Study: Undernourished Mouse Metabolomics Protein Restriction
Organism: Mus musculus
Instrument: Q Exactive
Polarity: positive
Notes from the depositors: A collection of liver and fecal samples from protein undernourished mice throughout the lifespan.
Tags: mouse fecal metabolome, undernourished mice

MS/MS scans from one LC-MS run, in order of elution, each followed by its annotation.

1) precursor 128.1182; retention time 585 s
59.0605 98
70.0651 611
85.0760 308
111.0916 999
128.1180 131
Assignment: Composition C6H14N3+; not identified further. (p = 1.00).
Possible structures for C6H13N3 [M+H]+ (probability): 2-(2-methyl-4,5-dihydroimidazol-1-yl)ethanamine, CC1=NCCN1CCN: 0.10; other: 0.90
Assigned peaks: 128.1180: C6H14N3+ (precursor); 111.0916: C6H11N2+ loss of NH3; 85.0760: C4H9N2+ loss of C2H5N; 70.0651: C4H8N+ loss of C2H6N2; 59.0605: C2H7N2+ loss of C4H7N

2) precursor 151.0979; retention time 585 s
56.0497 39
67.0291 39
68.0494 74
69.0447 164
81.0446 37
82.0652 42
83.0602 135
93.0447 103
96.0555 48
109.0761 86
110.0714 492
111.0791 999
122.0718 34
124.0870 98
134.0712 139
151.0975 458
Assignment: Composition C7H11N4+; not identified further. (p = 1.00).
Assigned peaks: 151.0975: C7H11N4+ (precursor); 134.0712: C7H8N3+ loss of NH3; 124.0870: C6H10N3+ loss of HCN; 110.0714: C5H8N3+ loss of C2H3N; 109.0761: C6H9N2+ loss of CH2N2; 96.0555: C4H6N3+ loss of C3H5N; 93.0447: C5H5N2+ loss of C2H6N2; 83.0602: C4H7N2+ loss of C3H4N2; 82.0652: C5H8N+ loss of C2H3N3; 69.0447: C3H5N2+ loss of C4H6N2; 68.0494: C4H6N+ loss of C3H5N3

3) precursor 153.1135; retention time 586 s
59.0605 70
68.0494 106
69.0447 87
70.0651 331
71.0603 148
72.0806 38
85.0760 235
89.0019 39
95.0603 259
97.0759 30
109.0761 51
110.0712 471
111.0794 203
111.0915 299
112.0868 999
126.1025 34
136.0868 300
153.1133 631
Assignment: Composition C7H13N4+; not identified further. (p = 1.00).
Assigned peaks: 153.1133: C7H13N4+ (precursor); 136.0868: C7H10N3+ loss of NH3; 112.0868: C5H10N3+ loss of C2H3N; 111.0915: C6H11N2+ loss of CH2N2; 110.0712: C5H8N3+ loss of C2H5N; 109.0761: C6H9N2+ loss of CH4N2; 95.0603: C5H7N2+ loss of C2H6N2; 85.0760: C4H9N2+ loss of C3H4N2; 71.0603: C3H7N2+ loss of C4H6N2; 70.0651: C4H8N+ loss of C3H5N3; 69.0447: C3H5N2+ loss of C4H8N2; 68.0494: C4H6N+ loss of C3H7N3; 59.0605: C2H7N2+ loss of C5H6N2

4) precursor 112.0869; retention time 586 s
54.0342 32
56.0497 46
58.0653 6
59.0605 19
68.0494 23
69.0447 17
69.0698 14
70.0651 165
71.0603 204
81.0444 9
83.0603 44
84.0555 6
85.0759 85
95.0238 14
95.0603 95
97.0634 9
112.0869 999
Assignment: Composition C5H10N3+; not identified further. (p = 1.00).
Assigned peaks: 112.0869: C5H10N3+ (precursor); 95.0603: C5H7N2+ loss of NH3; 85.0759: C4H9N2+ loss of HCN; 83.0603: C4H7N2+ loss of CH3N; 81.0444: C4H5N2+ loss of CH5N; 71.0603: C3H7N2+ loss of C2H3N; 70.0651: C4H8N+ loss of CH2N2; 69.0447: C3H5N2+ loss of C2H5N; 68.0494: C4H6N+ loss of CH4N2; 59.0605: C2H7N2+ loss of C3H3N; 56.0497: C3H6N+ loss of C2H4N2; 54.0342: C3H4N+ loss of C2H6N2

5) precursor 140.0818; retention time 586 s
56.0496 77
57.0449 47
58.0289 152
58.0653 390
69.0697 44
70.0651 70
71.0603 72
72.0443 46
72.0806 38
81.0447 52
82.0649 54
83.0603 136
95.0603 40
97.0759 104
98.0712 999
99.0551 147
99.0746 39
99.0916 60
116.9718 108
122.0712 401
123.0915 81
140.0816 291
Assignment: Likely formula C6H9N3O ([M+H]+, ion C6H10N3O+). Class: Organonitrogen compounds. (p = 0.93).
Assigned peaks: 140.0816: C6H10N3O+ (precursor); 122.0712: C6H8N3+ loss of H2O; 99.0551: C4H7N2O+ loss of C2H3N; 98.0712: C4H8N3+ loss of C2H2O; 97.0759: C5H9N2+ loss of HNCO; 95.0603: C5H7N2+ loss of CH3NO; 83.0603: C4H7N2+ loss of C2H3NO; 82.0649: C5H8N+ loss of CH2N2O; 81.0447: C4H5N2+ loss of C2H5NO; 72.0443: C3H6NO+ loss of C3H4N2; 71.0603: C3H7N2+ loss of C3H3NO; 70.0651: C4H8N+ loss of C2H2N2O; 69.0697: C5H9+ loss of CHN3O; 58.0653: C3H8N+ loss of C3H2N2O; 58.0289: C2H4NO+ loss of C4H6N2; 57.0449: C2H5N2+ loss of C4H5NO; 56.0496: C3H6N+ loss of C3H4N2O

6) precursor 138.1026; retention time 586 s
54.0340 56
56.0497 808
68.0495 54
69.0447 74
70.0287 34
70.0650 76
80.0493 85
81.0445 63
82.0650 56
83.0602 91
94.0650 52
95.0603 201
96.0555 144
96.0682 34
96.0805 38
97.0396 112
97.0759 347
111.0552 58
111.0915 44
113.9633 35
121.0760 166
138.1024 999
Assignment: Composition C7H12N3+; not identified further. (p = 1.00).
Assigned peaks: 138.1024: C7H12N3+ (precursor); 121.0760: C7H9N2+ loss of NH3; 111.0915: C6H11N2+ loss of HCN; 97.0759: C5H9N2+ loss of C2H3N; 96.0805: C6H10N+ loss of CH2N2; 96.0555: C4H6N3+ loss of C3H6; 95.0603: C5H7N2+ loss of C2H5N; 94.0650: C6H8N+ loss of CH4N2; 83.0602: C4H7N2+ loss of C3H5N; 82.0650: C5H8N+ loss of C2H4N2; 81.0445: C4H5N2+ loss of C3H7N; 80.0493: C5H6N+ loss of C2H6N2; 70.0650: C4H8N+ loss of C3H4N2; 69.0447: C3H5N2+ loss of C4H7N; 68.0495: C4H6N+ loss of C3H6N2; 56.0497: C3H6N+ loss of C4H6N2; 54.0340: C3H4N+ loss of C4H8N2

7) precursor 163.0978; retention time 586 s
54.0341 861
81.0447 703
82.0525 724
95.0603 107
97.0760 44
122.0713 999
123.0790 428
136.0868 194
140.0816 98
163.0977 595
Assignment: Composition C8H11N4+; not identified further. (p = 1.00).
Assigned peaks: 163.0977: C8H11N4+ (precursor); 136.0868: C7H10N3+ loss of HCN; 123.0790: C6H9N3+•; 122.0713: C6H8N3+ loss of C2H3N; 97.0760: C5H9N2+ loss of C3H2N2; 95.0603: C5H7N2+ loss of C3H4N2; 81.0447: C4H5N2+ loss of C4H6N2; 54.0341: C3H4N+ loss of C5H7N3

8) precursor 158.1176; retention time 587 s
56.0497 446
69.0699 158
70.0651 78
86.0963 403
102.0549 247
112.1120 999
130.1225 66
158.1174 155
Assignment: Likely formula C8H15NO2 ([M+H]+, ion C8H16NO2+). (p = 0.87).
Possible structures for C8H15NO2 [M+H]+ (probability): 2-(ethenylamino)-4-methylpentanoic acid, C=CNC(CC(C)C)C(=O)O: 0.13; 2-methyl-4-(2-methylpropyl)-1,3-oxazolidin-5-one, CC(C)CC1NC(C)OC1=O: 0.04; other: 0.83
Assigned peaks: 158.1174: C8H16NO2+ (precursor); 130.1225: C7H16NO+ loss of CO; 112.1120: C7H14N+ loss of CH2O2; 102.0549: C4H8NO2+ loss of C4H8; 86.0963: C5H12N+ loss of C3H4O2; 70.0651: C4H8N+ loss of C4H8O2; 69.0699: C5H9+ loss of C3H7NO2; 56.0497: C3H6N+ loss of C5H10O2

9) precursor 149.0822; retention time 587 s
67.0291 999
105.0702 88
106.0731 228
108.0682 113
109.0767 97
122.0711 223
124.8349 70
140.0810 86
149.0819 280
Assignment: Composition C7H9N4+; not identified further. (p = 1.00).
Possible structures for C7H8N4 [M+H]+ (probability): (2,6-dimethylpyrimidin-4-yl)cyanamide, Cc1cc(NC#N)nc(C)n1: 0.44; (4,6-Dimethylpyrimidin-2-yl)cyanamide, Cc1cc(C)nc(NC#N)n1: 0.12; 5,7-dimethyl-[1,2,4]triazolo[1,5-a]pyrimidine, Cc1cc(C)n2ncnc2n1: 0.09; other: 0.35
Assigned peaks: 149.0819: C7H9N4+ (precursor); 122.0711: C6H8N3+ loss of HCN; 109.0767: C6H9N2+ loss of CN2; 108.0682: C6H8N2+•; 67.0291: C3H3N2+ loss of C4H6N2

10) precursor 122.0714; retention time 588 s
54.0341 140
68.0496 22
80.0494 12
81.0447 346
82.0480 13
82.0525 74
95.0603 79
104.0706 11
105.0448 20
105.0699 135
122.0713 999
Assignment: Composition C6H8N3+; not identified further. (p = 1.00).
Assigned peaks: 122.0713: C6H8N3+ (precursor); 105.0448: C6H5N2+ loss of NH3; 95.0603: C5H7N2+ loss of HCN; 81.0447: C4H5N2+ loss of C2H3N; 68.0496: C4H6N+ loss of C2H2N2; 54.0341: C3H4N+ loss of C3H4N2

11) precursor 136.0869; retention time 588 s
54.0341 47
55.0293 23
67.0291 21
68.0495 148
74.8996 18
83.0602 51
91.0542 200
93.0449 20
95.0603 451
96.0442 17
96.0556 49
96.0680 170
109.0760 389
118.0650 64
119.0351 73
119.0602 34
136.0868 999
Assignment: Composition C7H10N3+; not identified further. (p = 1.00).
Assigned peaks: 136.0868: C7H10N3+ (precursor); 119.0602: C7H7N2+ loss of NH3; 109.0760: C6H9N2+ loss of HCN; 96.0556: C4H6N3+ loss of C3H4; 95.0603: C5H7N2+ loss of C2H3N; 93.0449: C5H5N2+ loss of C2H5N; 83.0602: C4H7N2+ loss of C3H3N; 68.0495: C4H6N+ loss of C3H4N2; 67.0291: C3H3N2+ loss of C4H7N; 55.0293: C2H3N2+ loss of C5H7N; 54.0341: C3H4N+ loss of C4H6N2

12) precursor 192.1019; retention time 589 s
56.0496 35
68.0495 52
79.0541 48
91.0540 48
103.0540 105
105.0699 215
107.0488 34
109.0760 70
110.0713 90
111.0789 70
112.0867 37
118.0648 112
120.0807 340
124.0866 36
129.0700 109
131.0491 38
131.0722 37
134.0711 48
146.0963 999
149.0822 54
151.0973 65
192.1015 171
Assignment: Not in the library, but it fragments like 2-Hydroxy-N-phenylpropanamide (CC(O)C(=O)Nc1ccccc1) offset by +26.0157 = +C2H2. That gives C11H13NO2 ([M+H]+). The scaffold is a hypothesis.
Assigned peaks: 192.1015: C11H14NO2+ (precursor); 146.0963: C10H12N+ loss of CH2O2; 129.0700: C10H9+ loss of CH5NO2; 120.0807: C8H10N+ loss of C3H4O2; 118.0648: C8H8N+ loss of C3H6O2; 105.0699: C8H9+ loss of C3H5NO2; 103.0540: C8H7+ loss of C3H7NO2; 91.0540: C7H7+ loss of C4H7NO2; 79.0541: C6H7+ loss of C5H7NO2

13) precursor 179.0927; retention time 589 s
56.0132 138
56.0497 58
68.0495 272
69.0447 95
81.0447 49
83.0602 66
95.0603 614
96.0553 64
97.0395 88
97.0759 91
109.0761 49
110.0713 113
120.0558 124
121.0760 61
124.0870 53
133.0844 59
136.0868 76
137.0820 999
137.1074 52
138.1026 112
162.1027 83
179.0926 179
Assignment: Composition C8H11N4O+; not identified further. (p = 0.98).
Assigned peaks: 179.0926: C8H11N4O+ (precursor); 137.0820: C6H9N4+ loss of C2H2O; 136.0868: C7H10N3+ loss of HNCO; 124.0870: C6H10N3+ loss of C2HNO; 121.0760: C7H9N2+ loss of CH2N2O; 120.0558: C6H6N3+ loss of C2H5NO; 110.0713: C5H8N3+ loss of C3H3NO; 109.0761: C6H9N2+ loss of C2H2N2O; 97.0759: C5H9N2+ loss of C3H2N2O; 97.0395: C4H5N2O+ loss of C4H6N2; 96.0553: C4H6N3+ loss of C4H5NO; 95.0603: C5H7N2+ loss of C3H4N2O; 83.0602: C4H7N2+ loss of C4H4N2O; 81.0447: C4H5N2+ loss of C4H6N2O; 69.0447: C3H5N2+ loss of C5H6N2O; 68.0495: C4H6N+ loss of C4H5N3O; 56.0497: C3H6N+ loss of C5H5N3O; 56.0132: C2H2NO+ loss of C6H9N3

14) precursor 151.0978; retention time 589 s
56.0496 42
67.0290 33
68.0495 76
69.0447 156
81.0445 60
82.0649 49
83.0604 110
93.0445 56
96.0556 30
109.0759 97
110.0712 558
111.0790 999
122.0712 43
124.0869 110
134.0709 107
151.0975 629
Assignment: Composition C7H11N4+; not identified further. (p = 0.99).
Assigned peaks: 151.0975: C7H11N4+ (precursor); 134.0709: C7H8N3+ loss of NH3; 124.0869: C6H10N3+ loss of HCN; 122.0712: C6H8N3+ loss of CH3N; 110.0712: C5H8N3+ loss of C2H3N; 109.0759: C6H9N2+ loss of CH2N2; 93.0445: C5H5N2+ loss of C2H6N2; 83.0604: C4H7N2+ loss of C3H4N2; 82.0649: C5H8N+ loss of C2H3N3; 81.0445: C4H5N2+ loss of C3H6N2; 69.0447: C3H5N2+ loss of C4H6N2; 68.0495: C4H6N+ loss of C3H5N3; 56.0496: C3H6N+ loss of C4H5N3

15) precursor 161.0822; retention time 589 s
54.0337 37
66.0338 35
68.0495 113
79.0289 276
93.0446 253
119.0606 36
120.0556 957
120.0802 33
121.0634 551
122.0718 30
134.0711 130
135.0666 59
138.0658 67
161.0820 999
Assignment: Composition C8H9N4+; not identified further. (p = 1.00).
Assigned peaks: 161.0820: C8H9N4+ (precursor); 135.0666: C6H7N4+ loss of C2H2; 134.0711: C7H8N3+ loss of HCN; 121.0634: C6H7N3+•; 120.0556: C6H6N3+ loss of C2H3N; 93.0446: C5H5N2+ loss of C3H4N2; 79.0289: C4H3N2+ loss of C4H6N2; 68.0495: C4H6N+ loss of C4H3N3

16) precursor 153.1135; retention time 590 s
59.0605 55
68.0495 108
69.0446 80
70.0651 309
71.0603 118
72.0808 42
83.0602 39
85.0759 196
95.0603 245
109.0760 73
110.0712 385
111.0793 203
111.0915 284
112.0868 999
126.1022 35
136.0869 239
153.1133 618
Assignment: Composition C7H13N4+; not identified further. (p = 1.00).
Assigned peaks: 153.1133: C7H13N4+ (precursor); 136.0869: C7H10N3+ loss of NH3; 112.0868: C5H10N3+ loss of C2H3N; 111.0915: C6H11N2+ loss of CH2N2; 110.0712: C5H8N3+ loss of C2H5N; 109.0760: C6H9N2+ loss of CH4N2; 95.0603: C5H7N2+ loss of C2H6N2; 85.0759: C4H9N2+ loss of C3H4N2; 72.0808: C4H10N+ loss of C3H3N3; 71.0603: C3H7N2+ loss of C4H6N2; 70.0651: C4H8N+ loss of C3H5N3; 69.0446: C3H5N2+ loss of C4H8N2; 68.0495: C4H6N+ loss of C3H7N3; 59.0605: C2H7N2+ loss of C5H6N2

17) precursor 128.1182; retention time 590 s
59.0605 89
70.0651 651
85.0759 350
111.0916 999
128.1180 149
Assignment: Composition C6H14N3+; not identified further. (p = 1.00).
Possible structures for C6H13N3 [M+H]+ (probability): 2-(2-methyl-4,5-dihydroimidazol-1-yl)ethanamine, CC1=NCCN1CCN: 0.10; other: 0.90
Assigned peaks: 128.1180: C6H14N3+ (precursor); 111.0916: C6H11N2+ loss of NH3; 85.0759: C4H9N2+ loss of C2H5N; 70.0651: C4H8N+ loss of C2H6N2; 59.0605: C2H7N2+ loss of C4H7N

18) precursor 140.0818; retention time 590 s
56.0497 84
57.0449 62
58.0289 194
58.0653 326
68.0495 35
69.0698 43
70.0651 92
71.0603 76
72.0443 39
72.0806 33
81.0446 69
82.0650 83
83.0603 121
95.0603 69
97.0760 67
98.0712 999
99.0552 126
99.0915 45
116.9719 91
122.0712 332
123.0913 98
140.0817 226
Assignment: Likely formula C6H9N3O ([M+H]+, ion C6H10N3O+). (p = 0.84).
Assigned peaks: 140.0817: C6H10N3O+ (precursor); 122.0712: C6H8N3+ loss of H2O; 99.0552: C4H7N2O+ loss of C2H3N; 98.0712: C4H8N3+ loss of C2H2O; 97.0760: C5H9N2+ loss of HNCO; 95.0603: C5H7N2+ loss of CH3NO; 83.0603: C4H7N2+ loss of C2H3NO; 82.0650: C5H8N+ loss of CH2N2O; 81.0446: C4H5N2+ loss of C2H5NO; 71.0603: C3H7N2+ loss of C3H3NO; 70.0651: C4H8N+ loss of C2H2N2O; 69.0698: C5H9+ loss of CHN3O; 58.0653: C3H8N+ loss of C3H2N2O; 58.0289: C2H4NO+ loss of C4H6N2; 57.0449: C2H5N2+ loss of C4H5NO; 56.0497: C3H6N+ loss of C3H4N2O

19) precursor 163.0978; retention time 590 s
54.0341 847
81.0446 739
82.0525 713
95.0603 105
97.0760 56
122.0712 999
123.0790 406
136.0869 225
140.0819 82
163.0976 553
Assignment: Composition C8H11N4+; not identified further. (p = 1.00).
Assigned peaks: 163.0976: C8H11N4+ (precursor); 136.0869: C7H10N3+ loss of HCN; 123.0790: C6H9N3+•; 122.0712: C6H8N3+ loss of C2H3N; 97.0760: C5H9N2+ loss of C3H2N2; 95.0603: C5H7N2+ loss of C3H4N2; 81.0446: C4H5N2+ loss of C4H6N2; 54.0341: C3H4N+ loss of C5H7N3

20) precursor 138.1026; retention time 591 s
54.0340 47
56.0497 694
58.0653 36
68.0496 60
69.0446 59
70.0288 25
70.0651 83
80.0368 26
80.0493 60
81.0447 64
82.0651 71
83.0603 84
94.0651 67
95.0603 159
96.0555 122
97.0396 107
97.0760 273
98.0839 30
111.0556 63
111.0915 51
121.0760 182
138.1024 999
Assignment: Composition C7H12N3+; not identified further. (p = 1.00).
Assigned peaks: 138.1024: C7H12N3+ (precursor); 121.0760: C7H9N2+ loss of NH3; 111.0915: C6H11N2+ loss of HCN; 97.0760: C5H9N2+ loss of C2H3N; 96.0555: C4H6N3+ loss of C3H6; 95.0603: C5H7N2+ loss of C2H5N; 94.0651: C6H8N+ loss of CH4N2; 83.0603: C4H7N2+ loss of C3H5N; 82.0651: C5H8N+ loss of C2H4N2; 81.0447: C4H5N2+ loss of C3H7N; 80.0493: C5H6N+ loss of C2H6N2; 70.0651: C4H8N+ loss of C3H4N2; 69.0446: C3H5N2+ loss of C4H7N; 68.0496: C4H6N+ loss of C3H6N2; 58.0653: C3H8N+ loss of C4H4N2; 56.0497: C3H6N+ loss of C4H6N2; 54.0340: C3H4N+ loss of C4H8N2

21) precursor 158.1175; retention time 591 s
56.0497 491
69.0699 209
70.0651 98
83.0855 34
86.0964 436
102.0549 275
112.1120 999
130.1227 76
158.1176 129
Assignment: Likely formula C8H15NO2 ([M+H]+, ion C8H16NO2+). Class: Carboxylic acids and derivatives. (p = 0.87).
Possible structures for C8H15NO2 [M+H]+ (probability): 2-(ethenylamino)-4-methylpentanoic acid, C=CNC(CC(C)C)C(=O)O: 0.13; 2-methyl-4-(2-methylpropyl)-1,3-oxazolidin-5-one, CC(C)CC1NC(C)OC1=O: 0.04; other: 0.83
Assigned peaks: 158.1176: C8H16NO2+ (precursor); 130.1227: C7H16NO+ loss of CO; 112.1120: C7H14N+ loss of CH2O2; 102.0549: C4H8NO2+ loss of C4H8; 86.0964: C5H12N+ loss of C3H4O2; 70.0651: C4H8N+ loss of C4H8O2; 69.0699: C5H9+ loss of C3H7NO2; 56.0497: C3H6N+ loss of C5H10O2

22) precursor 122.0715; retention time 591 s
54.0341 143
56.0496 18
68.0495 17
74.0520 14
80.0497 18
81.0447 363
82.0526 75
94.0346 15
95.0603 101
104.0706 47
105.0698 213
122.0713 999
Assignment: Composition C6H8N3+; not identified further. (p = 1.00).
Assigned peaks: 122.0713: C6H8N3+ (precursor); 95.0603: C5H7N2+ loss of HCN; 81.0447: C4H5N2+ loss of C2H3N; 80.0497: C5H6N+ loss of CH2N2; 68.0495: C4H6N+ loss of C2H2N2; 56.0496: C3H6N+ loss of C3H2N2; 54.0341: C3H4N+ loss of C3H4N2

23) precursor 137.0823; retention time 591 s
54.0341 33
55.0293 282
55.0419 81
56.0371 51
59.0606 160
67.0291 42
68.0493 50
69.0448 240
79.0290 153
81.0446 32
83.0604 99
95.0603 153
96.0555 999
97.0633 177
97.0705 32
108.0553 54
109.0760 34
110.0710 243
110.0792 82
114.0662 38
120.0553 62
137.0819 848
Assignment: Composition C6H9N4+; not identified further. (p = 1.00).
Assigned peaks: 137.0819: C6H9N4+ (precursor); 120.0553: C6H6N3+ loss of NH3; 110.0710: C5H8N3+ loss of HCN; 108.0553: C5H6N3+ loss of CH3N; 96.0555: C4H6N3+ loss of C2H3N; 95.0603: C5H7N2+ loss of CH2N2; 83.0604: C4H7N2+ loss of C2H2N2; 79.0290: C4H3N2+ loss of C2H6N2; 69.0448: C3H5N2+ loss of C3H4N2; 68.0493: C4H6N+ loss of C2H3N3; 67.0291: C3H3N2+ loss of C3H6N2; 59.0606: C2H7N2+ loss of C4H2N2; 55.0293: C2H3N2+ loss of C4H6N2

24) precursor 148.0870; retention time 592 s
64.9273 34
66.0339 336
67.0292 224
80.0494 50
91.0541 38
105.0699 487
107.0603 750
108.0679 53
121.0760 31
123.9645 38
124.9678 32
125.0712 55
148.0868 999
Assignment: Composition C8H10N3+; not identified further. (p = 1.00).
Assigned peaks: 148.0868: C8H10N3+ (precursor); 121.0760: C7H9N2+ loss of HCN; 107.0603: C6H7N2+ loss of C2H3N; 91.0541: C7H7+ loss of CH3N3; 80.0494: C5H6N+ loss of C3H4N2; 67.0292: C3H3N2+ loss of C5H7N; 66.0339: C4H4N+ loss of C4H6N2

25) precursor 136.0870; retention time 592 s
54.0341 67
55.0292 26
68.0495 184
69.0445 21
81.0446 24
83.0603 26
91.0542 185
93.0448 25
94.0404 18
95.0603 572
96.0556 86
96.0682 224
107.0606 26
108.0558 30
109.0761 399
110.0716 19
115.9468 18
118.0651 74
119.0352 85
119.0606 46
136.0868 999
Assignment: Composition C7H10N3+; not identified further. (p = 1.00).
Assigned peaks: 136.0868: C7H10N3+ (precursor); 119.0606: C7H7N2+ loss of NH3; 109.0761: C6H9N2+ loss of HCN; 108.0558: C5H6N3+ loss of C2H4; 107.0606: C6H7N2+ loss of CH3N; 96.0556: C4H6N3+ loss of C3H4; 95.0603: C5H7N2+ loss of C2H3N; 93.0448: C5H5N2+ loss of C2H5N; 83.0603: C4H7N2+ loss of C3H3N; 81.0446: C4H5N2+ loss of C3H5N; 68.0495: C4H6N+ loss of C3H4N2; 55.0292: C2H3N2+ loss of C5H7N; 54.0341: C3H4N+ loss of C4H6N2
